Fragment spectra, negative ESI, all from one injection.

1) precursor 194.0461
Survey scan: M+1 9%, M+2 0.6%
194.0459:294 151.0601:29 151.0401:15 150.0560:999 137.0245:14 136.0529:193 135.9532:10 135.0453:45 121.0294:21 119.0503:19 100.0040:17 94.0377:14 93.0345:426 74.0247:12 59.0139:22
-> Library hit: Salicyluric acid; C9H9NO4; [M-H]-; O=C(O)CN=C(O)c1ccccc1O. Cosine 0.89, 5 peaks. tR 6.9 min. CE 30.
Fragment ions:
  74.0247 = C2H4NO2- glycinate
  93.0345 = C6H5O- (piece *c1ccccc1O)
  100.0040 = C3H2NO3- loss of C6H6O
  121.0294 = C7H5O2- loss of C2H3NO2
  137.0245 = C7H5O3- loss of C2H3NO
  150.0560 = C8H8NO2- loss of CO2
  194.0459 = C9H8NO4- precursor

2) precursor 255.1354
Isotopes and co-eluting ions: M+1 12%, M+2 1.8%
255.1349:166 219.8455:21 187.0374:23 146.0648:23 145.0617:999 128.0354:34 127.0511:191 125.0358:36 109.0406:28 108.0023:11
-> Ion C12H19N2O4-, likely [M-H]- of C12H20N2O4; structure open. tR 7.0 min. CE 30.
Fragment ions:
  127.0511 = C5H7N2O2-
  145.0617 = C5H9N2O3-
  255.1349 = C12H19N2O4- precursor
Ranked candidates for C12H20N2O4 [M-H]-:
  5-amino-2-(hept-3-enoylamino)-5-oxopentanoic acid, CCCC=CCC(=O)NC(CCC(N)=O)C(=O)O (in silico) (0.14)
  N(2)-[(2E)-3-methylhex-2-enoyl]-glutamine, CCCC(C)=CC(=O)NC(CCC(N)=O)C(=O)O (0.11)
  other (0.75)

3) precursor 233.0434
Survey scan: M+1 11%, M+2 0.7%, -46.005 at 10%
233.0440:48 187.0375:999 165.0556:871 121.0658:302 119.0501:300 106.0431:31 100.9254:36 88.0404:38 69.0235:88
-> The ion is C10H10NaO5-. Another ion of the same compound would help confirm this. tR 7.1 min. CE 30.
Fragment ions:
  119.0501 = C8H7O-
  121.0658 = C8H9O-
  165.0556 = C9H9O3- loss of CHNaO2
  187.0375 = C9H8NaO3- loss of CH2O2
  233.0440 = C10H10NaO5- precursor

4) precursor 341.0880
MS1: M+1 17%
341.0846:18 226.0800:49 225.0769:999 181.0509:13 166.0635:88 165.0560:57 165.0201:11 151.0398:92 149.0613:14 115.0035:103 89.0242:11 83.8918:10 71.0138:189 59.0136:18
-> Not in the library, but it fragments like Sinapoyl malate (COc1cc(C=CC(=O)OC(CC(=O)O)C(=O)O)cc(OC)c1O) offset by +2.0157 = +H2. Ion C15H17O9-, neutral C15H18O9. Reads as two more hydrogens (a reduced form). The formula is firmer than the structure. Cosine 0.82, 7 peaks. tR 7.1 min. CE 30.
Fragment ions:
  71.0138 = C3H3O2-
  115.0035 = C4H3O4-
  149.0613 = C9H9O2-
  151.0398 = C8H7O3-
  165.0560 = C9H9O3-
  225.0769 = C11H13O5-
  341.0846 = C15H17O9- precursor

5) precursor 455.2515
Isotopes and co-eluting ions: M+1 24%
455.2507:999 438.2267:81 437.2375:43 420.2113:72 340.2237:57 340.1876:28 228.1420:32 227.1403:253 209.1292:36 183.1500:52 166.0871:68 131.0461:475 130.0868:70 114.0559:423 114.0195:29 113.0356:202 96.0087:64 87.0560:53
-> Tentative composition C21H35N4O7-. tR 7.2 min. CE 30.
Fragment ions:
  87.0560 = C3H7N2O-
  96.0087 = C4H2NO2-
  113.0356 = C4H5N2O2-
  114.0195 = C4H4NO3-
  114.0559 = C5H8NO2-
  130.0868 = C6H12NO2-
  131.0461 = C4H7N2O3-
  166.0871 = C9H12NO2-
  183.1500 = C10H19N2O-
  209.1292 = C11H17N2O2-
  227.1403 = C11H19N2O3-
  340.1876 = C16H26N3O5-
  340.2237 = C17H30N3O4-
  455.2507 = C21H35N4O7- precursor
Ranked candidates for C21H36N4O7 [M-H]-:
  CCC(C)C(NC(=O)C(N)CC(=O)O)C(=O)NC(C(=O)N1CCCC1C(=O)O)C(C)CC (in silico) (0.04)
  CC(C)CC(NC(=O)C(N)CC(=O)O)C(=O)NC(CC(C)C)C(=O)N1CCCC1C(=O)O (in silico) (0.03)
  CCC(C)C(NC(=O)C(CC(C)C)NC(=O)C(N)CC(=O)O)C(=O)N1CCCC1C(=O)O (in silico) (0.03)
  CCC(C)C(NC(=O)C(N)CC(=O)O)C(=O)NC(CC(C)C)C(=O)N1CCCC1C(=O)O (in silico) (0.03)
  other (0.87)

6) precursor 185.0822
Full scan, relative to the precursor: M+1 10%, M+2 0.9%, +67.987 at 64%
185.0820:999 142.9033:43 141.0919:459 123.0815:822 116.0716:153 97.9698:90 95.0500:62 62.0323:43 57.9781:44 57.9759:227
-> Ion C9H13O4-, likely [M-H]- of C9H14O4; structure open. tR 7.2 min. CE 30.
Fragment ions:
  95.0500 = C6H7O- loss of C3H6O3
  123.0815 = C8H11O- loss of CH2O3
  141.0919 = C8H13O2- loss of CO2
  185.0820 = C9H13O4- precursor

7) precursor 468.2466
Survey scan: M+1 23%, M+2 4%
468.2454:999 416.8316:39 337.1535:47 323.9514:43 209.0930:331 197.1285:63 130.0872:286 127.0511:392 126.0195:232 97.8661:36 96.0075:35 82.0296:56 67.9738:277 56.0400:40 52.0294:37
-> Ion C21H34N5O7-, likely [M-H]- of C21H35N5O7; structure open. tR 7.3 min. CE 30.
Fragment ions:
  82.0296 = C4H4NO-
  126.0195 = C5H4NO3-
  127.0511 = C5H7N2O2-
  130.0872 = C6H12NO2-
  209.0930 = C10H13N2O3-
  468.2454 = C21H34N5O7- precursor

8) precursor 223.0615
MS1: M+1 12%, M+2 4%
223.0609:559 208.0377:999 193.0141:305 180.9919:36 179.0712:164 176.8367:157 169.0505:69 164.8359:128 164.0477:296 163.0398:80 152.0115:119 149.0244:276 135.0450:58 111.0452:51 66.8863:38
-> Level 2: Sinapic acid | C11H12O5 | [M-H]- | COc1cc(C=CC(=O)O)cc(OC)c1O. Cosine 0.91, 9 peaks. tR 7.3 min. CE 30.
Fragment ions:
  135.0450 = C8H7O2- loss of C3H4O3
  149.0244 = C8H5O3- loss of C3H6O2
  152.0115 = C7H4O4-•
  163.0398 = C9H7O3- coumarate
  164.0477 = C9H8O3-•
  169.0505 = C8H9O4- loss of C3H2O
  179.0712 = C10H11O3- loss of CO2
  193.0141 = C9H5O5- loss of C2H6
  208.0377 = C10H8O5-•
  223.0609 = C11H11O5- precursor

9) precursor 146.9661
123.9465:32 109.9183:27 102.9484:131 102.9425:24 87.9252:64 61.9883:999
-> Unassigned. tR 7.5 min. CE 30.

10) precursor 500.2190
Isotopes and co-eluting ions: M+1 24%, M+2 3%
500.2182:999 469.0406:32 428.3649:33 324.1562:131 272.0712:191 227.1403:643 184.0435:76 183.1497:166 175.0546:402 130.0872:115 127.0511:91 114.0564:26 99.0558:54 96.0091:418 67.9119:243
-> The ion is C21H34N5O7S-. tR 7.6 min. CE 30.
Fragment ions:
  96.0091 = C4H2NO2-
  99.0558 = C4H7N2O-
  114.0564 = C5H8NO2-
  127.0511 = C5H7N2O2-
  130.0872 = C6H12NO2-
  183.1497 = C10H19N2O-
  184.0435 = C8H10NO2S-
  227.1403 = C11H19N2O3-
  324.1562 = C15H22N3O5-
  500.2182 = C21H34N5O7S- precursor

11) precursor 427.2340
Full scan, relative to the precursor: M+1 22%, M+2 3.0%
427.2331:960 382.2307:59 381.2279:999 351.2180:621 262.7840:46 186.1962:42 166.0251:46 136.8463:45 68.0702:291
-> The ion is C22H35O8-. tR 7.7 min. CE 30.
Fragment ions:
  351.2180 = C20H31O5- loss of C2H4O3
  381.2279 = C21H33O6- loss of CH2O2
  427.2331 = C22H35O8- precursor

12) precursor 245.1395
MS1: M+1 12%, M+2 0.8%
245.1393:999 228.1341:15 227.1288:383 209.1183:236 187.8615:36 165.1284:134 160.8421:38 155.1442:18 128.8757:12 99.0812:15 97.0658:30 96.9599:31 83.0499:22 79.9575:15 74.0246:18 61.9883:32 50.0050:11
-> Ion C12H21O5-, likely [M-H]- of C12H22O5; structure open. tR 7.7 min. CE 30.
Fragment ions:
  83.0499 = C5H7O-
  97.0658 = C6H9O-
  155.1442 = C10H19O- loss of C2H2O4
  165.1284 = C11H17O- loss of CH4O4
  209.1183 = C12H17O3- loss of 2 H2O
  227.1288 = C12H19O4- loss of H2O
  245.1393 = C12H21O5- precursor
Ranked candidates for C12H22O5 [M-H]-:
  5-hydroxydodecanedioic acid, O=C(O)CCCCCCC(O)CCCC(=O)O (0.20)
  6-hydroxydodecanedioic acid, O=C(O)CCCCCC(O)CCCCC(=O)O (0.16)
  4-hydroxydodecanedioic acid, O=C(O)CCCCCCCC(O)CCC(=O)O (in silico) (0.06)
  other (0.58)

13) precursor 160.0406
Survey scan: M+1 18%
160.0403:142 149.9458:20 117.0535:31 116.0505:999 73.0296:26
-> Ion C9H6NO2-, likely [M-H]- of C9H7NO2; structure open. tR 7.8 min. CE 30.
Fragment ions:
  116.0505 = C8H6N- loss of CO2
  160.0403 = C9H6NO2- precursor
Ranked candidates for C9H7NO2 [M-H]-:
  Indole-3-carboxylic acid, O=C(O)c1c[nH]c2ccccc12 (0.10)
  Indole-2-carboxylic acid, O=C(O)c1cc2ccccc2[nH]1 (0.09)
  2H-isoindole-4-carboxylic acid, O=C(O)c1cccc2c[nH]cc12 (0.03)
  Indole-5-carboxylic acid, O=C(O)c1ccc2[nH]ccc2c1 (0.03)
  other (0.75)

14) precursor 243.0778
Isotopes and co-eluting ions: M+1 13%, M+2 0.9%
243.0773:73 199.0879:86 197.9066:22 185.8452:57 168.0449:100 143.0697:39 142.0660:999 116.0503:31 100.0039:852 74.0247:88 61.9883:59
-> The ion is C13H11N2O3-. tR 7.9 min. CE 30.
Fragment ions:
  74.0247 = C2H4NO2-
  100.0039 = C3H2NO3-
  142.0660 = C10H8N-
  168.0449 = C11H6NO- loss of C2H5NO2
  199.0879 = C12H11N2O- loss of CO2
  243.0773 = C13H11N2O3- precursor

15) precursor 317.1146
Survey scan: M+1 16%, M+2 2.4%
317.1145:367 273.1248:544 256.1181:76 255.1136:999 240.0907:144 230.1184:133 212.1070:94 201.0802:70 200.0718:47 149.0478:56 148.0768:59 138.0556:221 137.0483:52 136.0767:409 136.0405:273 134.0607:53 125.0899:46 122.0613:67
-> Ion C16H17N2O5-, likely [M-H]- of C16H18N2O5; structure open. tR 7.9 min. CE 30.
Fragment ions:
  122.0613 = C7H8NO-
  134.0607 = C8H8NO-
  136.0405 = C7H6NO2-
  136.0767 = C8H10NO-
  138.0556 = C7H8NO2-
  148.0768 = C9H10NO-
  200.0718 = C12H10NO2-
  230.1184 = C14H16NO2- loss of C2HNO3
  240.0907 = C14H12N2O2-•
  255.1136 = C15H15N2O2- loss of CH2O3
  273.1248 = C15H17N2O3- loss of CO2
  317.1145 = C16H17N2O5- precursor
Ranked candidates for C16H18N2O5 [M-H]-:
  C=CC1=C(C)C(=O)NC1(O)C=C1NC(=O)C(CCC(=O)O)=C1C (0.16)
  C=CC1=C(C)C(O)(C=C2NC(=O)C(CCC(=O)O)=C2C)NC1=O (0.11)
  C=CC1=C(C)C(=CC2(O)NC(=O)C(CCC(=O)O)=C2C)NC1=O (0.05)
  other (0.68)

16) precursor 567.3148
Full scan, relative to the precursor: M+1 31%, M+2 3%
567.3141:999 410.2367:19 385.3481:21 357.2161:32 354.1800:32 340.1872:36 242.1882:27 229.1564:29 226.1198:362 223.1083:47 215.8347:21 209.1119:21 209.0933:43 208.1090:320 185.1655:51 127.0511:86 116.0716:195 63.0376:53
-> Ion C26H43N6O8-, likely [M-H]- of C26H44N6O8; structure open. tR 7.9 min. CE 30.
Fragment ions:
  116.0716 = C5H10NO2-
  127.0511 = C5H7N2O2-
  185.1655 = C10H21N2O-
  208.1090 = C10H14N3O2-
  209.0933 = C10H13N2O3-
  223.1083 = C11H15N2O3-
  226.1198 = C10H16N3O3-
  229.1564 = C11H21N2O3-
  242.1882 = C12H24N3O2-
  340.1872 = C16H26N3O5-
  567.3141 = C26H43N6O8- precursor

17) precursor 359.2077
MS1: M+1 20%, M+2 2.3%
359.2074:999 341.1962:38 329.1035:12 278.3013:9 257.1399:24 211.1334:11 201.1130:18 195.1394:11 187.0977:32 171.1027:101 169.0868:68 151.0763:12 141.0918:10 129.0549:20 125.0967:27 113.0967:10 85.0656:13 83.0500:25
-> The ion is C18H31O7-. tR 8.0 min. CE 30.
Fragment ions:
  83.0500 = C5H7O-
  85.0656 = C5H9O-
  113.0967 = C7H13O-
  125.0967 = C8H13O-
  129.0549 = C6H9O3-
  141.0918 = C8H13O2-
  151.0763 = C9H11O2-
  169.0868 = C9H13O3-
  171.1027 = C9H15O3-
  187.0977 = C9H15O4-
  195.1394 = C12H19O2-
  201.1130 = C10H17O4-
  211.1334 = C12H19O3-
  257.1399 = C13H21O5-
  341.1962 = C18H29O6- loss of H2O
  359.2074 = C18H31O7- precursor

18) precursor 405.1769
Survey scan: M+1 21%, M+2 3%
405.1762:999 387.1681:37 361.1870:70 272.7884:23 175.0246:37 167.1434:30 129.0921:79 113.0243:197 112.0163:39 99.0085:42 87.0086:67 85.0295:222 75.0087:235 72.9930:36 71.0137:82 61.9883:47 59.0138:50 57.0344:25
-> The ion is C18H29O10-. tR 8.1 min. CE 30.
Fragment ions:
  57.0344 = C3H5O-
  59.0138 = C2H3O2-
  71.0137 = C3H3O2-
  72.9930 = C2HO3-
  75.0087 = C2H3O3-
  85.0295 = C4H5O2-
  87.0086 = C3H3O3-
  99.0085 = C4H3O3-
  112.0163 = C5H4O3-•
  113.0243 = C5H5O3-
  129.0921 = C7H13O2-
  167.1434 = C11H19O-
  175.0246 = C6H7O6-
  361.1870 = C17H29O8- loss of CO2
  405.1762 = C18H29O10- precursor

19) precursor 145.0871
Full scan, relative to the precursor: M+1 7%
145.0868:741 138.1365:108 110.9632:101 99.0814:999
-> The ion is C7H13O3-. tR 8.1 min. CE 30.
Fragment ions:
  99.0814 = C6H11O- loss of CH2O2
  145.0868 = C7H13O3- precursor

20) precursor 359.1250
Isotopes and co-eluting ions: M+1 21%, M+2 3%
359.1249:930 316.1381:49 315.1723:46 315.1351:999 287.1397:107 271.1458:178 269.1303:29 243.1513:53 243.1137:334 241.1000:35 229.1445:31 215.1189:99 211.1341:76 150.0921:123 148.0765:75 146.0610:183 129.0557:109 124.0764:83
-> Ion C18H19N2O6-, likely [M-H]- of C18H20N2O6; structure open. tR 8.1 min. CE 30.
Fragment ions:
  124.0764 = C7H10NO-
  129.0557 = C6H9O3-
  146.0610 = C9H8NO-
  148.0765 = C9H10NO-
  150.0921 = C9H12NO-
  215.1189 = C13H15N2O-
  243.1137 = C14H15N2O2-
  271.1458 = C16H19N2O2- loss of C2O4
  287.1397 = C16H19N2O3- loss of C2O3
  315.1351 = C17H19N2O4- loss of CO2
  359.1249 = C18H19N2O6- precursor
Ranked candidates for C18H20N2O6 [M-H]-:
  CC1=C(CCC(=O)O)C(=Cc2[nH]c(C=O)c(C)c2CCC(=O)O)NC1=O (in silico) (0.12)
  other (0.88)

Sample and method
Instrument: Thermo Scientific Q Exactive Plus
Accession: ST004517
